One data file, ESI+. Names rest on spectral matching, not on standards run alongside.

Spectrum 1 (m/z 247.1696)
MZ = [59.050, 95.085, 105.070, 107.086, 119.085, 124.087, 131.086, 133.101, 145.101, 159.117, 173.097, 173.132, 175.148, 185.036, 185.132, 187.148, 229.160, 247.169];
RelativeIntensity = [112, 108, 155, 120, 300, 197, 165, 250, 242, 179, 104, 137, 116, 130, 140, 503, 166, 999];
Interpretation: Precursor ion composition C16H23O2+; no structure assigned. Retention time: 3.5 min.
Fragment ions: 59.050 C3H7O+; 95.085 C7H11+; 105.070 C8H9+; 107.086 C8H11+; 119.085 C9H11+; 131.086 C10H11+; 133.101 C10H13+; 145.101 C11H13+; 159.117 C12H15+ loss of C4H8O2; 173.097 C12H13O+ loss of C4H10O; 173.132 C13H17+ loss of C3H6O2; 175.148 C13H19+ loss of C3H4O2; 185.132 C14H17+ loss of C2H6O2; 187.148 C14H19+ loss of C2H4O2; 247.169 precursor

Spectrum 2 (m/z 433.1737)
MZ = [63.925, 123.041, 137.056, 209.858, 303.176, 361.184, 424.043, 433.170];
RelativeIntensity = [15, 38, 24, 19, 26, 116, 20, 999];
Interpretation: No annotation. Retention time: 3.5 min.

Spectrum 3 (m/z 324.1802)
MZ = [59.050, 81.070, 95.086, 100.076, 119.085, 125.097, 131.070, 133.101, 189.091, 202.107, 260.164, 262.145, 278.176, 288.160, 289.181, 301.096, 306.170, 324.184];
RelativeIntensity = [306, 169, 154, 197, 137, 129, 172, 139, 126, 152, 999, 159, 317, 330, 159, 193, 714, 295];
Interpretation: Ion C17H26NO5+, likely [M+H]+ of C17H25NO5; structure open. Retention time: 3.5 min.
Fragment ions: 59.050 C3H7O+; 81.070 C6H9+; 95.086 C7H11+; 100.076 C5H10NO+; 119.085 C9H11+; 125.097 C8H13O+; 131.070 C6H11O3+; 133.101 C10H13+; 189.091 C12H13O2+; 202.107 C9H16NO4+; 260.164 C16H22NO2+ loss of CH2O2 + H2O; 278.176 C16H24NO3+ loss of CH2O2; 288.160 C17H22NO3+ loss of 2 H2O; 306.170 C17H24NO4+ loss of H2O; 324.184 precursor
Candidates for C17H25NO5 [M+H]+, with the chance of each: CCC1C(=O)CCCCN2CCC3(OC(=O)C(C)C3C1O)C2=O, p=21%; CCC(O)CC1C(=O)NC2(C(O)C3C=CCCC3)C(=O)OC12C, p=6%; CCCCCC=CC=CC=CC(=O)C1(O)C(=O)NC(CO)C1O, p=3%; none of these, p=70%

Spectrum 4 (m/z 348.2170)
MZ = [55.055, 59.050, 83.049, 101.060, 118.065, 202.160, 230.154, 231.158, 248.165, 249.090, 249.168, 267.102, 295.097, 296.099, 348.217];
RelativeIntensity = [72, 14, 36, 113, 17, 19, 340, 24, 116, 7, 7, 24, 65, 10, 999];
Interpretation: Tentative composition C20H30NO4+. Retention time: 3.5 min.
Fragment ions: 55.055 C4H7+; 83.049 C5H7O+; 101.060 C5H9O2+; 118.065 C8H8N+; 202.160 C14H20N+; 230.154 C15H20NO+; 248.165 C15H22NO2+; 348.217 precursor

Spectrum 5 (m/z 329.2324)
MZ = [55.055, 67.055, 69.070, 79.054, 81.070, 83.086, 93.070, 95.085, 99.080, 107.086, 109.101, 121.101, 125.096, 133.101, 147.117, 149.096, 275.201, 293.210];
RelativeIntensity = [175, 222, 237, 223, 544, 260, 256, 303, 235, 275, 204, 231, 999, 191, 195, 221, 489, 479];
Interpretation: The ion is C18H33O5+. Retention time: 3.5 min.
Fragment ions: 55.055 C4H7+; 67.055 C5H7+; 69.070 C5H9+; 79.054 C6H7+; 81.070 C6H9+; 83.086 C6H11+; 93.070 C7H9+; 95.085 C7H11+; 99.080 C6H11O+; 107.086 C8H11+; 109.101 C8H13+; 121.101 C9H13+; 125.096 C8H13O+; 133.101 C10H13+; 147.117 C11H15+; 149.096 C10H13O+; 275.201 C18H27O2+ loss of 3 H2O; 293.210 C18H29O3+ loss of 2 H2O

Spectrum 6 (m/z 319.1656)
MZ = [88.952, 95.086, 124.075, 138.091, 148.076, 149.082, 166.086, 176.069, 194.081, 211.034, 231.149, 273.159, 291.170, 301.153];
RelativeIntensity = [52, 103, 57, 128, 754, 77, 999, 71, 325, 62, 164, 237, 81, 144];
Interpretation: Ion C17H23N2O4+, likely [M+H]+ of C17H22N2O4; structure open. Retention time: 3.5 min.
Fragment ions: 95.086 C7H11+; 124.075 C7H10NO+; 138.091 C8H12NO+; 148.076 C9H10NO+; 166.086 C9H12NO2+; 194.081 C10H12NO3+; 231.149 C14H19N2O+ loss of C3H4O3; 273.159 C16H21N2O2+ loss of CH2O2; 291.170 C16H23N2O3+ loss of CO

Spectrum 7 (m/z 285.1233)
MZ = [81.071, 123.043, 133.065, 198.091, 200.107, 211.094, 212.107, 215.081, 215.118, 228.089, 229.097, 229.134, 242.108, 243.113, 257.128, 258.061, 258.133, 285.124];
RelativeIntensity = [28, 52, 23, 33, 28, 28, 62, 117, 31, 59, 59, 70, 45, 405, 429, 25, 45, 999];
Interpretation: The ion is C16H17N2O3+. Retention time: 3.6 min.
Fragment ions: 81.071 C6H9+; 123.043 C7H7O2+; 133.065 C9H9O+; 198.091 C13H12NO+ loss of C3H5NO2; 200.107 C13H14NO+ loss of C3H3NO2; 212.107 C14H14NO+ loss of C2H3NO2; 215.081 C12H11N2O2+ loss of C4H6O; 215.118 C13H15N2O+ loss of C3H2O2; 228.089 C13H12N2O2+•; 229.097 C13H13N2O2+ loss of C3H4O; 229.134 C14H17N2O+ loss of C2O2; 243.113 C14H15N2O2+ loss of C2H2O; 257.128 C15H17N2O2+ loss of CO; 285.124 precursor
Candidates for C16H16N2O3 [M+H]+, with the chance of each: CCCc1cc(=O)[nH]c2c1C(=O)C1=C(NC=CC1C)C2=O, p=6%; CCC1=C(C)C(=O)n2c1cc1c(C)c(C=O)c(C)n1c2=O, p=4%; none of these, p=90%

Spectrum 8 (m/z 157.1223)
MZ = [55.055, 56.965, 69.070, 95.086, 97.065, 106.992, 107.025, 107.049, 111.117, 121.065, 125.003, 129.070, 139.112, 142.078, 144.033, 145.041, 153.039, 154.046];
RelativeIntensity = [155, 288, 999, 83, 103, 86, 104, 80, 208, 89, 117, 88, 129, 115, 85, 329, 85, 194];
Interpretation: Ion C9H17O2+, likely [M+H]+ of C9H16O2; structure open. Retention time: 3.6 min.
Fragment ions: 55.055 C4H7+; 69.070 C5H9+ loss of C4H8O2; 95.086 C7H11+ loss of C2H6O2; 97.065 C6H9O+ loss of C3H8O; 111.117 C8H15+ loss of CH2O2; 139.112 C9H15O+ loss of H2O

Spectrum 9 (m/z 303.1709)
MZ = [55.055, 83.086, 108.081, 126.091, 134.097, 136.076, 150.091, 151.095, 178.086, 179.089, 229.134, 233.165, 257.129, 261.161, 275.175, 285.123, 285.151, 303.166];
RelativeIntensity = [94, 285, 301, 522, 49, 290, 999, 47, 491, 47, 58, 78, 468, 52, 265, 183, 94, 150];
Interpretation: The ion is C17H23N2O3+. Retention time: 3.7 min.
Fragment ions: 55.055 C4H7+; 83.086 C6H11+; 108.081 C7H10N+; 126.091 C7H12NO+; 134.097 C9H12N+; 136.076 C8H10NO+; 150.091 C9H12NO+; 178.086 C10H12NO2+; 229.134 C14H17N2O+ loss of C3H6O2; 233.165 C14H21N2O+ loss of C3H2O2; 257.129 C15H17N2O2+ loss of C2H6O; 261.161 C15H21N2O2+ loss of C2H2O; 275.175 C16H23N2O2+ loss of CO

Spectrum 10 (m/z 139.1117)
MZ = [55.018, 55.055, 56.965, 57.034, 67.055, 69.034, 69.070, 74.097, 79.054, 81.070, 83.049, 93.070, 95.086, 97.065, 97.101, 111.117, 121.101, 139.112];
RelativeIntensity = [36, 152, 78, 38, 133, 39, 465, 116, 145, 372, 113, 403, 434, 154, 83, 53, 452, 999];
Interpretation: The ion is C9H15O+. Retention time: 3.7 min.
Fragment ions: 55.018 C3H3O+ loss of C6H12; 55.055 C4H7+ loss of C5H8O; 57.034 C3H5O+ loss of C6H10; 67.055 C5H7+ loss of C4H8O; 69.034 C4H5O+ loss of C5H10; 69.070 C5H9+ loss of C4H6O; 79.054 C6H7+ loss of C3H8O; 81.070 C6H9+ loss of C3H6O; 83.049 C5H7O+ loss of C4H8; 93.070 C7H9+ loss of C2H6O; 95.086 C7H11+ loss of C2H4O; 97.065 C6H9O+ loss of C3H6; 97.101 C7H13+ loss of C2H2O; 111.117 C8H15+ loss of CO; 121.101 C9H13+ loss of H2O; 139.112 precursor

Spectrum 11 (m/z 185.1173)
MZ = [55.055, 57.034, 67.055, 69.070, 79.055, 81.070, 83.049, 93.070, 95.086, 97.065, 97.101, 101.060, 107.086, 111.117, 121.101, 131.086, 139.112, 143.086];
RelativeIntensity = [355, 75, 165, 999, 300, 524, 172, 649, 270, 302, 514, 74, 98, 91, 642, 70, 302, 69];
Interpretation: Ion C10H17O3+, likely [M+H]+ of C10H16O3; structure open. Retention time: 3.7 min.
Fragment ions: 55.055 C4H7+; 57.034 C3H5O+; 67.055 C5H7+; 69.070 C5H9+; 79.055 C6H7+; 81.070 C6H9+; 83.049 C5H7O+; 93.070 C7H9+ loss of C3H8O3; 95.086 C7H11+ loss of C3H6O3; 97.065 C6H9O+ loss of C4H8O2; 97.101 C7H13+ loss of C3H4O3; 101.060 C5H9O2+ loss of C5H8O; 107.086 C8H11+ loss of C2H6O3; 111.117 C8H15+ loss of C2H2O3; 121.101 C9H13+ loss of CH2O2 + H2O; 131.086 C10H11+ loss of 3 H2O; 139.112 C9H15O+ loss of CH2O2
Candidates, with the chance of each: Sebacic acid, O=C(O)CCCCCCCCC(=O)O as [M+H-H2O]+, p=18%; oxacycloundecane-2,11-dione, O=C1CCCCCCCCC(=O)O1 as [M+H]+, p=3%; none of these, p=79%

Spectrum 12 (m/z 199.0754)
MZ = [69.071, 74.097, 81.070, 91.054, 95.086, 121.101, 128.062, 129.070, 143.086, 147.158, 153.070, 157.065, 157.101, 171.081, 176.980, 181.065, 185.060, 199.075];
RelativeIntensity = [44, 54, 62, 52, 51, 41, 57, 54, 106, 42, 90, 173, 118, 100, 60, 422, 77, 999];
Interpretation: The ion is C13H11O2+. Retention time: 3.7 min.
Fragment ions: 91.054 C7H7+; 128.062 C10H8+•; 129.070 C10H9+ loss of C3H2O2; 143.086 C11H11+ loss of C2O2; 153.070 C12H9+ loss of CH2O2; 157.065 C11H9O+ loss of C2H2O; 171.081 C12H11O+ loss of CO; 181.065 C13H9O+ loss of H2O; 185.060 C12H9O2+ loss of CH2; 199.075 precursor

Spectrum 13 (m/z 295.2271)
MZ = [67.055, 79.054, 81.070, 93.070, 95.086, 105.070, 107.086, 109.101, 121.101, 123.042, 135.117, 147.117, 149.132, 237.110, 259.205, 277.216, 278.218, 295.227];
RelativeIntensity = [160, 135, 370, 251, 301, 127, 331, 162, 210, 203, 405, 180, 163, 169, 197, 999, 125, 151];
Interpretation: The ion is C18H31O3+. Retention time: 3.8 min.
Fragment ions: 67.055 C5H7+; 79.054 C6H7+; 81.070 C6H9+; 93.070 C7H9+; 95.086 C7H11+; 105.070 C8H9+; 107.086 C8H11+; 109.101 C8H13+; 121.101 C9H13+; 135.117 C10H15+; 147.117 C11H15+; 149.132 C11H17+; 259.205 C18H27O+ loss of 2 H2O; 277.216 C18H29O2+ loss of H2O; 295.227 precursor

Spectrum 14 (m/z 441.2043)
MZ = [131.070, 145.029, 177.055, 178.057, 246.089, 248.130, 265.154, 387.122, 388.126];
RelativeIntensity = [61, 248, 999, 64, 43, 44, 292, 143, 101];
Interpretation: Ion C24H29N2O6+, likely [M+H]+ of C24H28N2O6; structure open. Likely class: Cinnamic acids and derivatives. Retention time: 3.8 min.
Fragment ions: 131.070 C6H11O3+; 145.029 C9H5O2+; 177.055 C10H9O3+; 265.154 C14H21N2O3+
Candidates for C24H28N2O6 [M+H]+, with the chance of each: Diferuloyl putrescine, COc1cc(C=CC(=O)NCCCCNC(=O)C=Cc2ccc(O)c(OC)c2)ccc1O, p=30%; COc1cc(C=CC(=O)N(CCCCN)C(=O)C=Cc2ccc(O)c(OC)c2)ccc1O, p=3%; COc1cc(C=CC(=O)NCCC(O)CCNC(=O)C=Cc2ccc(O)cc2)ccc1O, p=3%; none of these, p=64%

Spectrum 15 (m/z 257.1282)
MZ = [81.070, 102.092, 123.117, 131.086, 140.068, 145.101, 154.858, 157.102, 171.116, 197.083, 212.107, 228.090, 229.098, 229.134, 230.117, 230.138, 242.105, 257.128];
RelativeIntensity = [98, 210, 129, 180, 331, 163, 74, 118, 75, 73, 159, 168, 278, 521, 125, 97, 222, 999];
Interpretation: The ion is C15H17N2O2+. Retention time: 3.8 min.
Fragment ions: 81.070 C6H9+; 102.092 C5H12NO+; 131.086 C10H11+; 145.101 C11H13+; 157.102 C12H13+; 171.116 C13H15+ loss of C2H2N2O2; 197.083 C13H11NO+•; 212.107 C14H14NO+ loss of CH3NO; 228.090 C13H12N2O2+•; 229.098 C13H13N2O2+ loss of C2H4; 229.134 C14H17N2O+ loss of CO; 230.117 C14H16NO2+ loss of HCN; 242.105 C14H14N2O2+•; 257.128 precursor

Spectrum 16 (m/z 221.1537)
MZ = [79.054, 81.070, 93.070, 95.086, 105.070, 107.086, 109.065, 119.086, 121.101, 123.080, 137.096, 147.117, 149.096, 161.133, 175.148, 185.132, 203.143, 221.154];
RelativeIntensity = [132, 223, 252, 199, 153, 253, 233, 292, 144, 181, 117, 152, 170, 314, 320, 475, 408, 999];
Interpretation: The ion is C14H21O2+. Retention time: 3.8 min.
Fragment ions: 79.054 C6H7+; 81.070 C6H9+; 93.070 C7H9+; 95.086 C7H11+; 105.070 C8H9+; 107.086 C8H11+; 109.065 C7H9O+; 119.086 C9H11+; 121.101 C9H13+; 123.080 C8H11O+ loss of C6H10O; 137.096 C9H13O+ loss of C5H8O; 147.117 C11H15+ loss of C3H6O2; 149.096 C10H13O+ loss of C4H8O; 161.133 C12H17+ loss of C2H4O2; 175.148 C13H19+ loss of CH2O2; 185.132 C14H17+ loss of 2 H2O; 203.143 C14H19O+ loss of H2O; 221.154 precursor

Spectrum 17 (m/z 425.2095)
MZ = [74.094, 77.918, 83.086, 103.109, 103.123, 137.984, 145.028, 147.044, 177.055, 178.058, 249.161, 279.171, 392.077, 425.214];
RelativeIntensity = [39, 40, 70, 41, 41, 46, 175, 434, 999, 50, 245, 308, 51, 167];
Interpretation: Ion C24H29N2O5+, likely [M+H]+ of C24H28N2O5; structure open. Retention time: 3.8 min.
Fragment ions: 83.086 C6H11+; 103.123 C5H15N2+; 145.028 C9H5O2+; 147.044 C9H7O2+; 177.055 C10H9O3+; 279.171 C15H23N2O3+
Candidates for C24H28N2O5 [M+H]+, with the chance of each: COc1cc(C=CC(=O)NCCCCCNC(=O)C=Cc2ccc(O)cc2)ccc1O (in silico), p=22%; none of these, p=78%

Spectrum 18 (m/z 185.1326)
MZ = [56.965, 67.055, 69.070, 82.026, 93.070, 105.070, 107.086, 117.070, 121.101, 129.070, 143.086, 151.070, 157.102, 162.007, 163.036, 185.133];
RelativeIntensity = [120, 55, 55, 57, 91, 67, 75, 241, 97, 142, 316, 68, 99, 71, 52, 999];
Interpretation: The ion is C14H17+. May be an in-source fragment of scan 16. Retention time: 3.9 min.
Fragment ions: 67.055 C5H7+; 69.070 C5H9+; 93.070 C7H9+ loss of C7H8; 105.070 C8H9+ loss of C6H8; 107.086 C8H11+ loss of C6H6; 117.070 C9H9+ loss of C5H8; 121.101 C9H13+ loss of C5H4; 129.070 C10H9+ loss of C4H8; 143.086 C11H11+ loss of C3H6; 157.102 C12H13+ loss of C2H4; 185.133 precursor

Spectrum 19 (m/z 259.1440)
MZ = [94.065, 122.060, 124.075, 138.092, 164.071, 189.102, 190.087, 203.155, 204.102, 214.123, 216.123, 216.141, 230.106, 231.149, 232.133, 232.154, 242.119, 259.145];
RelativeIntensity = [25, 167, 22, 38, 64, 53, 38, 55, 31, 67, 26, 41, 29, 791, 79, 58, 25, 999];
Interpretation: The ion is C15H19N2O2+. Retention time: 3.9 min.
Fragment ions: 122.060 C7H8NO+; 138.092 C8H12NO+; 164.071 C9H10NO2+ loss of C6H9N; 189.102 C11H13N2O+ loss of C4H6O; 190.087 C11H12NO2+ loss of C4H7N; 203.155 C13H19N2+ loss of C2O2; 214.123 C14H16NO+ loss of CH3NO; 231.149 C14H19N2O+ loss of CO; 232.133 C14H18NO2+ loss of HCN; 259.145 precursor

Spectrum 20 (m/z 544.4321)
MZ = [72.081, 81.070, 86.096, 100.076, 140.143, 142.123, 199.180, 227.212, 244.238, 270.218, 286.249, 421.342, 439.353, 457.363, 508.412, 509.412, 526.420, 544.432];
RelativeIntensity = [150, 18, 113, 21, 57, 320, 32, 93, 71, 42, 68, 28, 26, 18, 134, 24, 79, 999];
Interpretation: Ion C29H58N3O6+, likely [M+H]+ of C29H57N3O6; structure open. Retention time: 4.0 min.
Fragment ions: 72.081 C4H10N+; 81.070 C6H9+; 86.096 C5H12N+; 100.076 C5H10NO+; 140.143 C9H18N+; 142.123 C8H16NO+; 199.180 C11H23N2O+; 227.212 C13H27N2O+; 244.238 C13H30N3O+; 270.218 C14H28N3O2+; 286.249 C15H32N3O2+; 439.353 C25H47N2O4+; 457.363 C25H49N2O5+ loss of C4H9NO; 508.412 C29H54N3O4+ loss of 2 H2O; 526.420 C29H56N3O5+ loss of H2O; 544.432 precursor

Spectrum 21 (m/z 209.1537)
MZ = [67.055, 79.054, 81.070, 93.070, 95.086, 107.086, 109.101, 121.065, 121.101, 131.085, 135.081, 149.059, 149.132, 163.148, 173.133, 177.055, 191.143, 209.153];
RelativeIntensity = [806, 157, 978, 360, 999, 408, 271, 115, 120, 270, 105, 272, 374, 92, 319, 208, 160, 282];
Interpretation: The ion is C13H21O2+. Retention time: 4.0 min.
Fragment ions: 67.055 C5H7+; 79.054 C6H7+; 81.070 C6H9+; 93.070 C7H9+; 95.086 C7H11+; 107.086 C8H11+; 109.101 C8H13+; 121.065 C8H9O+ loss of C5H12O; 121.101 C9H13+ loss of C4H8O2; 131.085 C10H11+ loss of C3H10O2; 135.081 C9H11O+ loss of C4H10O; 149.132 C11H17+ loss of C2H4O2; 163.148 C12H19+ loss of CH2O2; 173.133 C13H17+ loss of 2 H2O; 191.143 C13H19O+ loss of H2O; 209.153 precursor

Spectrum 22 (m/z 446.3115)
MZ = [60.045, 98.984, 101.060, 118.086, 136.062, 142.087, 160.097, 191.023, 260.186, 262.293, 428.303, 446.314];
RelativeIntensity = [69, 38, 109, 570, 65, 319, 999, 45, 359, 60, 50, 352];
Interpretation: Tentative composition C23H44NO7+. Retention time: 4.0 min.
Fragment ions: 60.045 C2H6NO+; 101.060 C5H9O2+; 118.086 C5H12NO2+; 142.087 C7H12NO2+; 160.097 C7H14NO3+; 260.186 C13H26NO4+; 446.314 precursor
Candidates for C23H43NO7 [M+H]+, with the chance of each: CCC1CCC(C)C(OC2C(C)CC(C)C(OC3OCC(C)(O)C(NC)C3O)C2O)O1, p=24%; none of these, p=76%

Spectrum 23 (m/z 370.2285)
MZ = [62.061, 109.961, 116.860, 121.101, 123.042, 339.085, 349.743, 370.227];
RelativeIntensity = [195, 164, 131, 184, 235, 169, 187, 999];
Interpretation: No annotation. Retention time: 4.0 min.

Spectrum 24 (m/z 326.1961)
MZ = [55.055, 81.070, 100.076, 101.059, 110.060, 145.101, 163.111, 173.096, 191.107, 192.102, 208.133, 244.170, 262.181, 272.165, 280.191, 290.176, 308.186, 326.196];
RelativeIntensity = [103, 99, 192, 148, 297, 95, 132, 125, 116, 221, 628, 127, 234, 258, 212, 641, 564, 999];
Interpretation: The ion is C17H28NO5+. Retention time: 4.2 min.
Fragment ions: 55.055 C4H7+; 81.070 C6H9+; 100.076 C5H10NO+; 101.059 C5H9O2+; 110.060 C6H8NO+; 145.101 C11H13+; 163.111 C11H15O+; 173.096 C12H13O+; 191.107 C12H15O2+; 192.102 C11H14NO2+; 208.133 C12H18NO2+; 244.170 C16H22NO+ loss of CH6O4; 262.181 C16H24NO2+ loss of CH2O2 + H2O; 272.165 C17H22NO2+ loss of 3 H2O; 280.191 C16H26NO3+ loss of CH2O2; 290.176 C17H24NO3+ loss of 2 H2O; 308.186 C17H26NO4+ loss of H2O; 326.196 precursor

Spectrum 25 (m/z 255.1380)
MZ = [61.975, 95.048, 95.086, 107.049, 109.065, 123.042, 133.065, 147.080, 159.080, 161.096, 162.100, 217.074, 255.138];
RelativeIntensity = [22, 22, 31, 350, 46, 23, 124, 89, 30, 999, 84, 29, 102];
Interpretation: The ion is C17H19O2+. Retention time: 4.2 min.
Fragment ions: 107.049 C7H7O+; 109.065 C7H9O+; 133.065 C9H9O+; 147.080 C10H11O+; 161.096 C11H13O+ loss of C6H6O; 255.138 precursor

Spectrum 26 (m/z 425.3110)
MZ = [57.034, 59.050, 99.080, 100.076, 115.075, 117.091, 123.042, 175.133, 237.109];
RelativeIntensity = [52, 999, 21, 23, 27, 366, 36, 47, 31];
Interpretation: [M+H]+ of PPG (7) (C21H44O8); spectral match. CC(O)COC(C)COC(C)COC(C)COC(C)COC(C)COC(C)CO. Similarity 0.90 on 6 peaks. Retention time: 4.2 min.
Fragment ions: 57.034 C3H5O+; 59.050 C3H7O+; 99.080 C6H11O+; 115.075 C6H11O2+; 117.091 C6H13O2+; 175.133 C9H19O3+

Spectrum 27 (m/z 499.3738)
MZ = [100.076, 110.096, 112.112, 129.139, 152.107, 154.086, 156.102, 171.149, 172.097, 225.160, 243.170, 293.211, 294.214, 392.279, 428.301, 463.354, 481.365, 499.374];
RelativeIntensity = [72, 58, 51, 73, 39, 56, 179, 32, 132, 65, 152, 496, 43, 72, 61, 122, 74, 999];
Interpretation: The ion is C27H51N2O6+. Retention time: 4.2 min.
Fragment ions: 100.076 C5H10NO+; 110.096 C7H12N+; 112.112 C7H14N+; 129.139 C7H17N2+; 152.107 C9H14NO+; 154.086 C8H12NO2+; 156.102 C8H14NO2+; 171.149 C9H19N2O+; 172.097 C8H14NO3+; 225.160 C12H21N2O2+; 243.170 C12H23N2O3+; 293.211 C18H29O3+; 428.301 C23H42NO6+ loss of C4H9N; 463.354 C27H47N2O4+ loss of 2 H2O; 481.365 C27H49N2O5+ loss of H2O; 499.374 precursor

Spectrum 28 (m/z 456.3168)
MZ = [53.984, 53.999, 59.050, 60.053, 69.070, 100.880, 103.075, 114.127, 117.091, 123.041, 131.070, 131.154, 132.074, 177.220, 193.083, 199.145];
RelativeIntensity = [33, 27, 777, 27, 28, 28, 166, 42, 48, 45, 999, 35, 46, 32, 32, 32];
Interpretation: Ion C21H46NO9+, likely [M+NH4]+ of C21H42O9; structure open. Retention time: 4.3 min.
Fragment ions: 59.050 C3H7O+; 103.075 C5H11O2+; 117.091 C6H13O2+; 131.070 C6H11O3+
Candidates for C21H42O9 [M+NH4]+, with the chance of each: CC(O)COC(C)COC(C)COC(C)COC(C)COC(C)COC(C)C(=O)O (in silico), p=15%; CC(O)COC(C)COC(C)COC(C)COC(C)COC(C)COCCC(=O)O, p=5%; none of these, p=80%

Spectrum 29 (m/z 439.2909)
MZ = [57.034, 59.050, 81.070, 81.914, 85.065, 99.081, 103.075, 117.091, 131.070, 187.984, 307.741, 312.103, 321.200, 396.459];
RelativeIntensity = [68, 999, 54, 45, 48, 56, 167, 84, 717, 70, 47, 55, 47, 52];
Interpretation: Ion C21H43O9+, likely [M+H]+ of C21H42O9; structure open. Likely class: Organooxygen compounds. Retention time: 4.3 min.
Fragment ions: 57.034 C3H5O+; 59.050 C3H7O+; 81.070 C6H9+; 85.065 C5H9O+; 99.081 C6H11O+; 103.075 C5H11O2+; 117.091 C6H13O2+; 131.070 C6H11O3+
Candidates for C21H42O9 [M+H]+, with the chance of each: CC(O)COC(C)COC(C)COC(C)COC(C)COC(C)COC(C)C(=O)O (in silico), p=17%; CC(O)COC(C)COC(C)COC(C)COC(C)COC(C)COCCC(=O)O, p=8%; none of these, p=75%

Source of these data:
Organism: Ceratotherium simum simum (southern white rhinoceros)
Instrument: Q Exactive
Latitude and longitude as deposited: 32.88 N, 117.23 W
Sex: female
Material: feces
Health: healthy
Method: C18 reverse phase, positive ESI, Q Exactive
Extract: methanol-water (1:1)
Setting: zoo
Data set: SD Zoo - Rhino fecal samples 2019
